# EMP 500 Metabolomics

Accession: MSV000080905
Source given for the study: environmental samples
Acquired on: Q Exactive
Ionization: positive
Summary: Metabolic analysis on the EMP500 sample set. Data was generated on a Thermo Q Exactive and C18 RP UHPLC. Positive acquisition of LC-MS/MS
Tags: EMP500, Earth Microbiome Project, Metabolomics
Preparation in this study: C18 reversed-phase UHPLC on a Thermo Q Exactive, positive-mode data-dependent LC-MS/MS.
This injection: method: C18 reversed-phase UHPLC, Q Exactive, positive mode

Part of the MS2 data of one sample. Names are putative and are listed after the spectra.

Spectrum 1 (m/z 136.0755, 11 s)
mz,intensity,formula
55.935,6,
56.965,2,
72.937,3,
73.029,10,
76.928,6,
79.054,2,
81.070,2,
84.960,2,
90.948,2,
91.054,100,C7H7+ (CH3NO lost)
92.057,2,
105.070,2,
107.085,2,
109.065,2,
118.065,10,C8H8N+ (H2O lost)
119.049,4,C8H7O+ (NH3 lost)
125.961,2,
136.075,27,C8H10NO+ (precursor)
Spectrum 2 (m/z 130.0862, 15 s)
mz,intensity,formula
56.050,2,
60.056,22,
70.065,3,
71.049,2,
72.081,56,C4H10N+ (C2H2O2 lost)
84.044,55,C4H6NO+ (C2H6O lost)
84.081,100,C5H10N+ (CH2O2 lost)
85.028,2,
85.084,4,
86.096,3,
97.076,3,
102.021,2,
107.001,1,
114.103,17,
119.030,5,
120.031,3,
121.028,2,
130.086,36,C6H12NO2+ (precursor)
Spectrum 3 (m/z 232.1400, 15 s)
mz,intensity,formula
60.056,13,
70.065,49,C4H8N+
72.081,63,C4H10N+
86.096,76,C5H12N+
100.050,19,C3H6N3O+
112.087,9,C5H10N3+
115.087,9,C5H11N2O+
116.070,20,C5H10NO2+
129.102,7,C6H13N2O+
133.061,22,C4H9N2O3+ (C4H9N3 lost)
140.068,15,
152.071,7,
158.092,20,C6H12N3O2+ (C2H6N2O lost)
172.108,11,C7H14N3O2+ (CH4N2O lost)
173.092,20,C7H13N2O3+ (CH5N3 lost)
175.119,16,C6H15N4O2+ (C2H3NO lost)
215.116,19,
232.140,100,C8H18N5O3+ (precursor)
Spectrum 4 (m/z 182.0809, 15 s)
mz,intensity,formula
91.054,7,C7H7+ (C2H5NO3 lost)
95.049,3,C6H7O+ (C3H5NO2 lost)
119.049,22,C8H7O+ (CH5NO2 lost)
123.044,40,C7H7O2+ (C2H5NO lost)
124.047,1,
136.076,100,C8H10NO+ (CH2O2 lost)
137.079,5,
147.044,19,C9H7O2+ (H2O + NH3 lost)
165.055,39,C9H9O3+ (NH3 lost)
166.058,2,
182.080,6,C9H12NO3+ (precursor)
Spectrum 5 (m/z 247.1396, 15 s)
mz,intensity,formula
60.056,34,
70.065,18,C4H8N+
72.081,18,C4H10N+
84.081,8,C5H10N+
86.096,7,C5H12N+
98.096,12,C6H12N+
112.087,6,C5H10N3+
114.103,7,C5H12N3+
118.086,5,C5H12NO2+
130.097,32,C5H12N3O+
142.086,56,C7H12NO2+
144.102,5,C7H14NO2+
158.092,10,C6H12N3O2+ (C3H7NO2 lost)
174.111,6,
175.119,18,C6H15N4O2+ (C3H4O2 lost)
188.092,17,C8H14NO4+ (CH5N3 lost)
230.113,7,C9H16N3O4+ (NH3 lost)
247.140,100,C9H19N4O4+ (precursor)
Spectrum 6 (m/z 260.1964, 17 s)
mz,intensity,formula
69.070,3,
70.065,3,
72.081,3,
84.044,5,C4H6NO+
84.081,100,C5H10N+
86.096,100,C5H12N+
87.100,2,
101.107,7,C5H13N2+
104.107,3,
129.102,59,C6H13N2O+
130.050,21,C5H8NO3+
130.086,38,C6H12NO2+
147.076,38,C5H11N2O3+
147.113,65,C6H15N2O2+
148.060,5,
242.186,5,C12H24N3O2+ (H2O lost)
243.169,10,C12H23N2O3+ (NH3 lost)
260.196,41,C12H26N3O3+ (precursor)
Spectrum 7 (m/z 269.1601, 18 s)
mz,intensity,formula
86.096,4,C5H12N+
94.065,9,
110.071,100,C5H8N3+
131.129,5,
132.077,22,
137.046,23,C5H5N4O+
138.055,24,
138.066,5,C6H8N3O+
152.057,5,
156.077,31,C6H10N3O2+
178.134,4,C10H16N3+ (C2H5NO3 lost)
208.024,3,
223.155,9,C11H19N4O+ (CH2O2 lost)
226.034,4,
227.035,5,
228.032,4,
251.150,11,C12H19N4O2+ (H2O lost)
269.160,20,C12H21N4O3+ (precursor)
Spectrum 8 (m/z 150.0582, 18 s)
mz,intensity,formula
56.050,93,C3H6N+ (C2H6O2S lost)
57.053,2,
58.066,2,
59.073,2,
61.011,37,C2H5S+ (C3H7NO2 lost)
74.024,5,C2H4NO2+ (C3H8S lost)
74.060,7,C3H8NO+ (C2H4OS lost)
76.076,62,
84.044,4,C4H6NO+ (CH6OS lost)
85.028,3,C4H5O2+ (CH7NS lost)
85.048,2,
87.026,11,C4H7S+ (CH5NO2 lost)
102.055,28,C4H8NO2+ (CH4S lost)
104.053,100,C4H10NS+ (CH2O2 lost)
105.056,2,
133.032,67,C5H9O2S+ (NH3 lost)
134.035,2,
150.058,10,C5H12NO2S+ (precursor)
Spectrum 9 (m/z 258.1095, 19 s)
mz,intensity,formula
60.081,2,C3H10N+
84.044,2,
84.081,1,
86.096,18,C5H12N+
87.100,2,
104.107,100,C5H14NO+
105.110,2,
110.071,1,
125.000,10,C2H6O4P+
129.102,2,
132.102,10,
133.105,1,
184.073,8,C5H15NO4P+ (C3H6O2 lost)
240.053,1,
258.110,18,C8H21NO6P+ (precursor)
Spectrum 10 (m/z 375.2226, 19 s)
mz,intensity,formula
70.065,17,C4H8N+
72.081,23,C4H10N+
84.044,13,C4H6NO+
84.081,75,C5H10N+
86.096,84,C5H12N+
112.051,18,C4H6N3O+
129.102,100,C6H13N2O+
130.050,19,C5H8NO3+
130.086,58,C6H12NO2+
133.061,13,C4H9N2O3+
147.076,30,C5H11N2O3+
147.113,89,C6H15N2O2+
183.113,14,C9H15N2O2+
200.139,12,C9H18N3O2+
201.123,71,C9H17N2O3+
240.053,9,
260.196,32,C12H26N3O3+
375.225,61,C16H31N4O6+ (precursor)
Spectrum 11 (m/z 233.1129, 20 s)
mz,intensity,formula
55.055,3,
69.070,3,
72.081,68,C4H10N+
73.084,2,
86.096,100,C5H12N+
87.100,2,
88.039,8,C3H6NO2+
118.086,10,C5H12NO2+
120.065,6,C4H10NO3+
127.087,6,C6H11N2O+
130.050,2,
133.061,4,
152.071,8,C8H10NO2+ (CH7NO3 lost)
158.118,11,C8H16NO2+ (CHNO3 lost)
173.092,4,
187.108,8,C8H15N2O3+ (CH2O2 lost)
198.076,5,C9H12NO4+ (H2O + NH3 lost)
233.113,3,C9H17N2O5+ (precursor)
Spectrum 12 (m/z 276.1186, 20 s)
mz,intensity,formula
70.065,15,C4H8N+
72.081,81,C4H10N+
84.044,60,C4H6NO+
84.081,42,C5H10N+
86.096,37,C5H12N+
94.065,21,C6H8N+
102.055,16,C4H8NO2+
129.102,38,C6H13N2O+
130.050,43,C5H8NO3+
138.055,100,C7H8NO2+
139.058,15,
143.118,42,C7H15N2O+
147.076,22,C5H11N2O3+
159.076,18,C6H11N2O3+
171.113,18,C8H15N2O2+
173.128,23,C8H17N2O2+
177.087,17,C6H13N2O4+ (C4H5NO2 lost)
241.082,20,C10H13N2O5+ (H2O + NH3 lost)

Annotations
1 (136.0755): Composition C8H10NO+; not identified further.
2 (130.0862): Ion C6H12NO2+, likely [M+H]+ of C6H11NO2; structure open.
Possible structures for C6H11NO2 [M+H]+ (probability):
- Pipecolic acid, O=C(O)C1CCCCN1 (0.31)
- something else (0.69)
3 (232.1400): Ion C8H18N5O3+, likely [M+H]+ of C8H17N5O3; structure open. Confidence 0.90.
Possible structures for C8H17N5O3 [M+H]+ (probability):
- Gly-Arg, N=C(N)NCCCC(NC(=O)CN)C(=O)O (0.33)
- Arginylglycine, N=C(N)NCCCC(N)C(=O)NCC(=O)O (0.07)
- something else (0.60)
4 (182.0809): Putatively Tyrosine (C9H11NO3, [M+H]+): NC(Cc1ccc(O)cc1)C(=O)O
5 (247.1396): Composition C9H19N4O4+; not identified further.
6 (260.1964): Composition C12H26N3O3+; not identified further. Likely class: Carboxylic acids and derivatives. May be an in-source fragment of 10.
7 (269.1601): Level 3: C12H20N4O3 | [M+H]+ | Histidinyl-Isoleucine or isomer | c1[nH]cnc1CC(N)C(=O)NC(C(=O)O)C(C)CC The spectrum does not separate it from Histidinyl-Leucine (CC(C)CC(NC(=O)C(N)Cc1c[nH]cn1)C(=O)O).
8 (150.0582): Methionine, C5H11NO2S, [M+H]+, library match (level 2). SMILES CSCCC(N)C(=O)O
9 (258.1095): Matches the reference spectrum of Glycero-3-phosphocholine. Formula C8H21NO6P, ion [M]+, structure C[N+](C)(C)CCOP(=O)(O)OCC(O)CO. No standard was run, so an isomer is possible.
10 (375.2226): Ion C16H31N4O6+, likely [M+H]+ of C16H30N4O6; structure open. Confidence 0.90.
Possible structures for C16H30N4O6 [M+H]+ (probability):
- aspartylleucyllysine, CC(C)CC(NC(=O)C(N)CC(=O)O)C(=O)NC(CCCCN)C(=O)O (0.27)
- aspartylisoleucyllysine, CCC(C)C(NC(=O)C(N)CC(=O)O)C(=O)NC(CCCCN)C(=O)O (0.06)
- leucylaspartyllysine, CC(C)CC(N)C(=O)NC(CC(=O)O)C(=O)NC(CCCCN)C(=O)O (0.04)
- something else (0.63)
11 (233.1129): Ion C9H17N2O5+, likely [M+H]+ of C9H16N2O5; structure open.
Possible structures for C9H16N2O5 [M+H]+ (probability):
- Aspartyl-Valine, CC(C)C(NC(=O)C(N)CC(=O)O)C(=O)O (0.18)
- something else (0.82)
12 (276.1186): Ion C10H18N3O6+, likely [M+H]+ of C10H17N3O6; structure open. Confidence 0.94.
Possible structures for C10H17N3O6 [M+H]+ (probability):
- Gln-Glu, NC(=O)CCC(N)C(=O)NC(CCC(=O)O)C(=O)O (0.10)
- something else (0.90)
